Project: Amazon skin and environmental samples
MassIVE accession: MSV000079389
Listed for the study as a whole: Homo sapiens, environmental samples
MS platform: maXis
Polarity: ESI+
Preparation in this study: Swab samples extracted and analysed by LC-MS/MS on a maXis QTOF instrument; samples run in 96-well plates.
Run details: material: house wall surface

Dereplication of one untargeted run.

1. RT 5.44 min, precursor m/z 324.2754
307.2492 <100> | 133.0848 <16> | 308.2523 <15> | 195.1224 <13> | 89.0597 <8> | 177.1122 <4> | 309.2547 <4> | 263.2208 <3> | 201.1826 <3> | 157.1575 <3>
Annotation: Ion C16H38NO5+, likely [M+NH4]+ of C16H34O5; structure open. Likely class: Organooxygen compounds.
Peak assignments: m/z 89.0597 C4H9O2+ | m/z 177.1122 C8H17O4+ | m/z 195.1224 C8H19O5+ | m/z 307.2492 C16H35O5+ (loss of NH3)
Possible structures for C16H34O5 [M+NH4]+ (probability): CCCCCCCCOCCOCCOCCOCCO, p=0.47 | 2-[2-[2-[2-(6-methylheptoxy)ethoxy]ethoxy]ethoxy]ethanol, CC(C)CCCCCOCCOCCOCCOCCO, p=0.11 | 2-[2-[2-[2-(5-methylheptoxy)ethoxy]ethoxy]ethoxy]ethanol, CCC(C)CCCCOCCOCCOCCOCCO, p=0.09 | 2-[2-[2-[2-(3-methylheptoxy)ethoxy]ethoxy]ethoxy]ethanol, CCCCC(C)CCOCCOCCOCCOCCO, p=0.06 | other, p=0.27

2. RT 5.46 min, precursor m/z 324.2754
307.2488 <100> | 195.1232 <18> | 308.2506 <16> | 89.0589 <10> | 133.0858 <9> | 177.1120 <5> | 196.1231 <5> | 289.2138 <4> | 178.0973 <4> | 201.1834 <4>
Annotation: Ion C16H38NO5+, likely [M+NH4]+ of C16H34O5; structure open. Likely class: Organooxygen compounds.
Peak assignments: m/z 89.0589 C4H9O2+ | m/z 133.0858 C6H13O3+ | m/z 177.1120 C8H17O4+ | m/z 195.1232 C8H19O5+ | m/z 307.2488 C16H35O5+ (loss of NH3)
Possible structures for C16H34O5 [M+NH4]+ (probability): CCCCCCCCOCCOCCOCCOCCO, p=0.47 | 2-[2-[2-[2-(6-methylheptoxy)ethoxy]ethoxy]ethoxy]ethanol, CC(C)CCCCCOCCOCCOCCOCCO, p=0.11 | 2-[2-[2-[2-(5-methylheptoxy)ethoxy]ethoxy]ethoxy]ethanol, CCC(C)CCCCOCCOCCOCCOCCO, p=0.09 | 2-[2-[2-[2-(3-methylheptoxy)ethoxy]ethoxy]ethoxy]ethanol, CCCCC(C)CCOCCOCCOCCOCCO, p=0.06 | other, p=0.27

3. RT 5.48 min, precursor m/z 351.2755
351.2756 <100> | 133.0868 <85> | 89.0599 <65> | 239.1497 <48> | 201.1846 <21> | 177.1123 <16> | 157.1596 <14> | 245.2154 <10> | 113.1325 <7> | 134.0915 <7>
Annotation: Ion C18H39O6+, likely [M+H]+ of C18H38O6; structure open. Likely class: Organooxygen compounds.
Peak assignments: m/z 89.0599 C4H9O2+ | m/z 113.1325 C8H17+ | m/z 133.0868 C6H13O3+ | m/z 157.1596 C10H21O+ | m/z 177.1123 C8H17O4+ | m/z 201.1846 C12H25O2+ | m/z 239.1497 C10H23O6+ | m/z 351.2756 C18H39O6+ (precursor)
Possible structures for C18H38O6 [M+H]+ (probability): 3,6,9,12,15-Pentaoxatricosan-1-ol, CCCCCCCCOCCOCCOCCOCCOCCO, p=0.27 | other, p=0.73

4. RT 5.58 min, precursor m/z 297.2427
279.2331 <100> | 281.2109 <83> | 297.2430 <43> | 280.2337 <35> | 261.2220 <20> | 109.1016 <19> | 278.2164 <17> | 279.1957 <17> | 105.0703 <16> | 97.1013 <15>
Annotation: Composition C18H33O3+; not identified further.
Peak assignments: m/z 97.1013 C7H13+ | m/z 105.0703 C8H9+ | m/z 109.1016 C8H13+ | m/z 261.2220 C18H29O+ (loss of 2 H2O) | m/z 279.2331 C18H31O2+ (loss of H2O) | m/z 281.2109 C17H29O3+ (loss of CH4) | m/z 297.2430 C18H33O3+ (precursor)

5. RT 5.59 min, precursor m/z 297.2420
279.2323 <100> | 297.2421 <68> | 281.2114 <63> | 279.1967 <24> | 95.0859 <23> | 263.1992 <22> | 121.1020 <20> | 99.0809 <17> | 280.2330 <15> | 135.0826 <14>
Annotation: Composition C18H33O3+; not identified further.
Peak assignments: m/z 95.0859 C7H11+ | m/z 99.0809 C6H11O+ | m/z 121.1020 C9H13+ | m/z 263.1992 C17H27O2+ (loss of CH6O) | m/z 279.2323 C18H31O2+ (loss of H2O) | m/z 281.2114 C17H29O3+ (loss of CH4) | m/z 297.2421 C18H33O3+ (precursor)

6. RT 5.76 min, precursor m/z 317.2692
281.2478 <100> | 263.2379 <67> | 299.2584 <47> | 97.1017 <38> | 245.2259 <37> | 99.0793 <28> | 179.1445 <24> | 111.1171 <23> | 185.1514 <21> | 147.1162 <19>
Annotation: Ion C18H37O4+, likely [M+H]+ of C18H36O4; structure open. Likely class: Fatty Acyls.
Peak assignments: m/z 97.1017 C7H13+ | m/z 111.1171 C8H15+ | m/z 147.1162 C11H15+ | m/z 245.2259 C18H29+ (loss of H8O4) | m/z 263.2379 C18H31O+ (loss of 3 H2O) | m/z 281.2478 C18H33O2+ (loss of 2 H2O) | m/z 299.2584 C18H35O3+ (loss of H2O)
Possible structures for C18H36O4 [M+H]+ (probability): 9,10-Dihydroxystearic acid, CCCCCCCCC(O)C(O)CCCCCCCC(=O)O, p=0.16 | 9,12-dihydroxy stearic acid, CCCCCCC(O)CCC(O)CCCCCCCC(=O)O, p=0.04 | 10,13-dihydroxyoctadecanoic acid, CCCCCC(O)CCC(O)CCCCCCCCC(=O)O, p=0.04 | 10,18-dihydroxyoctadecanoic acid, O=C(O)CCCCCCCCC(O)CCCCCCCCO, p=0.03 | 3,18-dihydroxyoctadecanoate, O=C(O)CC(O)CCCCCCCCCCCCCCCO, p=0.03 | other, p=0.70

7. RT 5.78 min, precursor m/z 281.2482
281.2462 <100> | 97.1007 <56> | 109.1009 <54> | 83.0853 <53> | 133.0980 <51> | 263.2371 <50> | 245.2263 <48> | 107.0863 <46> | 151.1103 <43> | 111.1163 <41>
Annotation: Composition C18H33O2+; not identified further. Possibly formed in the source.
Peak assignments: m/z 83.0853 C6H11+ | m/z 97.1007 C7H13+ | m/z 107.0863 C8H11+ | m/z 109.1009 C8H13+ | m/z 111.1163 C8H15+ | m/z 245.2263 C18H29+ (loss of 2 H2O) | m/z 263.2371 C18H31O+ (loss of H2O) | m/z 281.2462 C18H33O2+ (precursor)

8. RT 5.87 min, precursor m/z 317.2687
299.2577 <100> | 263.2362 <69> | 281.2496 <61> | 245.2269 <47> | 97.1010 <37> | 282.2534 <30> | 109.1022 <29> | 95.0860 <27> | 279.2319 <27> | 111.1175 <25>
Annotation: Ion C18H37O4+, likely [M+H]+ of C18H36O4; structure open. Likely class: Fatty Acyls.
Peak assignments: m/z 95.0860 C7H11+ | m/z 97.1010 C7H13+ | m/z 109.1022 C8H13+ | m/z 111.1175 C8H15+ | m/z 245.2269 C18H29+ (loss of H8O4) | m/z 263.2362 C18H31O+ (loss of 3 H2O) | m/z 299.2577 C18H35O3+ (loss of H2O)
Possible structures for C18H36O4 [M+H]+ (probability): 9,10-Dihydroxystearic acid, CCCCCCCCC(O)C(O)CCCCCCCC(=O)O, p=0.11 | 10,13-dihydroxyoctadecanoic acid, CCCCCC(O)CCC(O)CCCCCCCCC(=O)O, p=0.08 | 8,11-dihydroxyoctadecanoic acid, CCCCCCCC(O)CCC(O)CCCCCCC(=O)O, p=0.06 | 10,12-dihydroxyoctadecanoic acid, CCCCCCC(O)CC(O)CCCCCCCCC(=O)O, p=0.06 | 9,12-dihydroxy stearic acid, CCCCCCC(O)CCC(O)CCCCCCCC(=O)O, p=0.05 | other, p=0.64

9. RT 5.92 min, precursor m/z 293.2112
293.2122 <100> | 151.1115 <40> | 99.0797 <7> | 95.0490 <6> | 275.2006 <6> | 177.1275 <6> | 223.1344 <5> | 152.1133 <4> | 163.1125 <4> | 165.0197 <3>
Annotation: Composition C18H29O3+; not identified further.
Peak assignments: m/z 95.0490 C6H7O+ | m/z 99.0797 C6H11O+ | m/z 151.1115 C10H15O+ | m/z 163.1125 C11H15O+ | m/z 177.1275 C12H17O+ | m/z 223.1344 C13H19O3+ (loss of C5H10) | m/z 275.2006 C18H27O2+ (loss of H2O) | m/z 293.2122 C18H29O3+ (precursor)

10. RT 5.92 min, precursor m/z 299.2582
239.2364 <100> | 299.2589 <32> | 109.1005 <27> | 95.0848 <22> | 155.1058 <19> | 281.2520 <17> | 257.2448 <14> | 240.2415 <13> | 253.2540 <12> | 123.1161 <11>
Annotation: Composition C18H35O3+; not identified further.
Peak assignments: m/z 95.0848 C7H11+ | m/z 109.1005 C8H13+ | m/z 123.1161 C9H15+ | m/z 155.1058 C9H15O2+ | m/z 239.2364 C16H31O+ (loss of C2H4O2) | m/z 253.2540 C17H33O+ (loss of CH2O2) | m/z 299.2589 C18H35O3+ (precursor)
Possible structures for C18H34O3 [M+H]+ (probability): FA 18:1+1O, CCCCCCCCC1OC1CCCCCCCC(=O)O, p=0.24 | 10-Oxooctadecanoic acid, CCCCCCCCC(=O)CCCCCCCCC(=O)O, p=0.09 | other, p=0.67

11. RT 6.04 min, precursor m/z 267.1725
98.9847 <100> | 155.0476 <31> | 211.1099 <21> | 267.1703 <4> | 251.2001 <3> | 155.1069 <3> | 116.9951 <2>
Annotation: Composition C12H28O4P+; not identified further. Likely class: Organic phosphoric acids and derivatives. Possibly formed in the source.
Peak assignments: m/z 98.9847 H4O4P+ | m/z 155.0476 C4H12O4P+ | m/z 211.1099 C8H20O4P+ (loss of C4H8) | m/z 267.1703 C12H28O4P+ (precursor)

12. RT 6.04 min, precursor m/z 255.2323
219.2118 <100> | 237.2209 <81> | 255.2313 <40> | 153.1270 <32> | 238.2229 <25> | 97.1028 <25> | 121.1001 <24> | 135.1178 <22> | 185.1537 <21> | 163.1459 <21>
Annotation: Composition C16H31O2+; not identified further.
Peak assignments: m/z 135.1178 C10H15+ | m/z 153.1270 C10H17O+ | m/z 185.1537 C11H21O2+ (loss of C5H10) | m/z 219.2118 C16H27+ (loss of 2 H2O) | m/z 237.2209 C16H29O+ (loss of H2O) | m/z 255.2313 C16H31O2+ (precursor)

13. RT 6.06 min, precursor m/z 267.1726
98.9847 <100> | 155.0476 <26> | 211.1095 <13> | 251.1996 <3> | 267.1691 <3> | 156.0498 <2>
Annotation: Composition C12H28O4P+; not identified further. Likely class: Organic phosphoric acids and derivatives. Possibly formed in the source.
Peak assignments: m/z 98.9847 H4O4P+ | m/z 155.0476 C4H12O4P+ | m/z 211.1095 C8H20O4P+ (loss of C4H8) | m/z 267.1691 C12H28O4P+ (precursor)

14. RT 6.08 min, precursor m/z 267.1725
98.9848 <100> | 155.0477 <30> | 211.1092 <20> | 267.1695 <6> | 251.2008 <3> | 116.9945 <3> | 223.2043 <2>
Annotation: Composition C12H28O4P+; not identified further. Likely class: Organic phosphoric acids and derivatives. Possibly formed in the source.
Peak assignments: m/z 98.9848 H4O4P+ | m/z 155.0477 C4H12O4P+ | m/z 211.1092 C8H20O4P+ (loss of C4H8) | m/z 267.1695 C12H28O4P+ (precursor)

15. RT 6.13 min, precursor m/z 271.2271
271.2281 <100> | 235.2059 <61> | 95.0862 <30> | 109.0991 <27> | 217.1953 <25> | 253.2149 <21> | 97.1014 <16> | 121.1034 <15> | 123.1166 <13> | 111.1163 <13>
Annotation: Composition C16H31O3+; not identified further.
Peak assignments: m/z 95.0862 C7H11+ | m/z 97.1014 C7H13+ | m/z 111.1163 C8H15+ | m/z 123.1166 C9H15+ | m/z 217.1953 C16H25+ (loss of 3 H2O) | m/z 235.2059 C16H27O+ (loss of 2 H2O) | m/z 253.2149 C16H29O2+ (loss of H2O) | m/z 271.2281 C16H31O3+ (precursor)

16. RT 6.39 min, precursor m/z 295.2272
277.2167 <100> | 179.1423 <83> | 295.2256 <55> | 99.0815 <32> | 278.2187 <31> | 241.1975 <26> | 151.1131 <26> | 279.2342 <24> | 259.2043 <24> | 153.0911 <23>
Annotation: Composition C18H31O3+; not identified further.
Peak assignments: m/z 99.0815 C6H11O+ | m/z 153.0911 C9H13O2+ | m/z 179.1423 C12H19O+ | m/z 259.2043 C18H27O+ (loss of 2 H2O) | m/z 277.2167 C18H29O2+ (loss of H2O) | m/z 295.2256 C18H31O3+ (precursor)

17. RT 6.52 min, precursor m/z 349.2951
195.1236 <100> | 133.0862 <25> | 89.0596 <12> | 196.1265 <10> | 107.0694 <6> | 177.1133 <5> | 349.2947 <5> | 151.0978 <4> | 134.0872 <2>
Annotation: Ion C19H41O5+, likely [M+H]+ of C19H40O5; structure open. Likely class: Organooxygen compounds.
Peak assignments: m/z 107.0694 C4H11O3+ | m/z 195.1236 C8H19O5+
Possible structures for C19H40O5 [M+H]+ (probability): 2-[2-[2-(2-undecoxyethoxy)ethoxy]ethoxy]ethanol, CCCCCCCCCCCOCCOCCOCCOCCO, p=0.07 | 2-[2-[2-(2-undecan-2-yloxyethoxy)ethoxy]ethoxy]ethanol, CCCCCCCCCC(C)OCCOCCOCCOCCO, p=0.06 | other, p=0.87

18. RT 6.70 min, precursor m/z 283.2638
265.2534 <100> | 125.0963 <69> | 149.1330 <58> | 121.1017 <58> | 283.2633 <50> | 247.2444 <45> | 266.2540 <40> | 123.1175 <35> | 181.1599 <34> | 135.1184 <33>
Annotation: Composition C18H35O2+; not identified further.
Peak assignments: m/z 121.1017 C9H13+ | m/z 123.1175 C9H15+ | m/z 125.0963 C8H13O+ | m/z 149.1330 C11H17+ | m/z 181.1599 C12H21O+ | m/z 265.2534 C18H33O+ (loss of H2O) | m/z 283.2633 C18H35O2+ (precursor)

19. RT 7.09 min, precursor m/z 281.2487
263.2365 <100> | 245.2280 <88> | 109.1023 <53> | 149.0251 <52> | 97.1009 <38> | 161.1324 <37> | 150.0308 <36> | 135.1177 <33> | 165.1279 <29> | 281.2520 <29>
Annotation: Composition C18H33O2+; not identified further.
Peak assignments: m/z 97.1009 C7H13+ | m/z 135.1177 C10H15+ | m/z 165.1279 C11H17O+ | m/z 245.2280 C18H29+ (loss of 2 H2O) | m/z 263.2365 C18H31O+ (loss of H2O)

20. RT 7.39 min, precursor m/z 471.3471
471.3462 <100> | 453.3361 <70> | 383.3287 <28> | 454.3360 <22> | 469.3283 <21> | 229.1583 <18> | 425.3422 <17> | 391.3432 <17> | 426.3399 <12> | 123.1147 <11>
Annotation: Composition C30H47O4+; not identified further.
Peak assignments: m/z 229.1583 C16H21O+ | m/z 383.3287 C27H43O+ (loss of C3H4O3) | m/z 425.3422 C29H45O2+ (loss of CH2O2) | m/z 453.3361 C30H45O3+ (loss of H2O) | m/z 471.3462 C30H47O4+ (precursor)
Possible structures for C30H46O4 [M+H]+ (probability): enoxolone, CC1(C(=O)O)CCC2(C)CCC3(C)C(=CC(=O)C4C5(C)CCC(O)C(C)(C)C5CCC43C)C2C1, p=0.24 | Gypsogenin, CC1(C)CCC2(C(=O)O)CCC3(C)C(=CCC4C5(C)CCC(O)C(C)(C=O)C5CCC43C)C2C1, p=0.07 | Benulin, C=C(C)C1CCC2(C(=O)O)CCC3(C)C(CCC4C56CCC(O)(OC5)C(C)(C)C6CCC43C)C12, p=0.03 | other, p=0.66

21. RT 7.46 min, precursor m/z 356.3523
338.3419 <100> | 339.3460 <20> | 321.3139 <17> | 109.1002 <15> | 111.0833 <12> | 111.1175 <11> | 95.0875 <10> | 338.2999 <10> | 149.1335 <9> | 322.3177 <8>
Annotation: Composition C22H46NO2+; not identified further.
Peak assignments: m/z 109.1002 C8H13+ | m/z 111.1175 C8H15+ | m/z 149.1335 C11H17+ | m/z 321.3139 C22H41O+ (loss of H2O + NH3) | m/z 338.3419 C22H44NO+ (loss of H2O)

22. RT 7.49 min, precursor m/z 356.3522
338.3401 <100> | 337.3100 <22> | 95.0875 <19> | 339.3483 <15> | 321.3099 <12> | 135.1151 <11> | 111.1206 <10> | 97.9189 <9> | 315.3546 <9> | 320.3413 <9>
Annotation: Composition C22H46NO2+; not identified further.
Peak assignments: m/z 338.3401 C22H44NO+ (loss of H2O)

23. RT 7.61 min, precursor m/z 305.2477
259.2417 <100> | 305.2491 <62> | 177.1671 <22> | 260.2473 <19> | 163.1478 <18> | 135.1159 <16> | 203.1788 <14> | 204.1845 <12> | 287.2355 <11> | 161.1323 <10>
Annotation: Composition C20H33O2+; not identified further.
Peak assignments: m/z 135.1159 C10H15+ | m/z 161.1323 C12H17+ | m/z 163.1478 C12H19+ | m/z 203.1788 C15H23+ | m/z 259.2417 C19H31+ (loss of CH2O2) | m/z 287.2355 C20H31O+ (loss of H2O) | m/z 305.2491 C20H33O2+ (precursor)

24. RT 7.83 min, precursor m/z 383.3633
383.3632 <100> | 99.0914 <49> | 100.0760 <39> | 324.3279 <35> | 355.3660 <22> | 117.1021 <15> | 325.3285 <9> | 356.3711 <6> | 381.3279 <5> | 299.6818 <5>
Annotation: Ion C23H47N2O2+, likely [M+H]+ of C23H46N2O2; structure open.
Peak assignments: m/z 99.0914 C5H11N2+ | m/z 100.0760 C5H10NO+ | m/z 117.1021 C5H13N2O+ | m/z 324.3279 C21H42NO+ (loss of C2H5NO) | m/z 355.3660 C22H47N2O+ (loss of CO) | m/z 383.3632 C23H47N2O2+ (precursor)

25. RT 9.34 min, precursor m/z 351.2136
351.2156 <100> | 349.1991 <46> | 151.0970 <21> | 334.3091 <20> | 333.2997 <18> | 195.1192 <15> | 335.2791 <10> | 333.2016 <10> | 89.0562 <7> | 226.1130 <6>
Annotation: No annotation.

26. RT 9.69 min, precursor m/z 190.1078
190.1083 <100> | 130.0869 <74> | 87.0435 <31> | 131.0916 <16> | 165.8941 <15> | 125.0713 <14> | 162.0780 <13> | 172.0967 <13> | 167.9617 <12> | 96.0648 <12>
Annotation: Composition C8H16NO4+; not identified further.
Peak assignments: m/z 87.0435 C4H7O2+ | m/z 130.0869 C6H12NO2+ (loss of C2H4O2) | m/z 172.0967 C8H14NO3+ (loss of H2O) | m/z 190.1083 C8H16NO4+ (precursor)
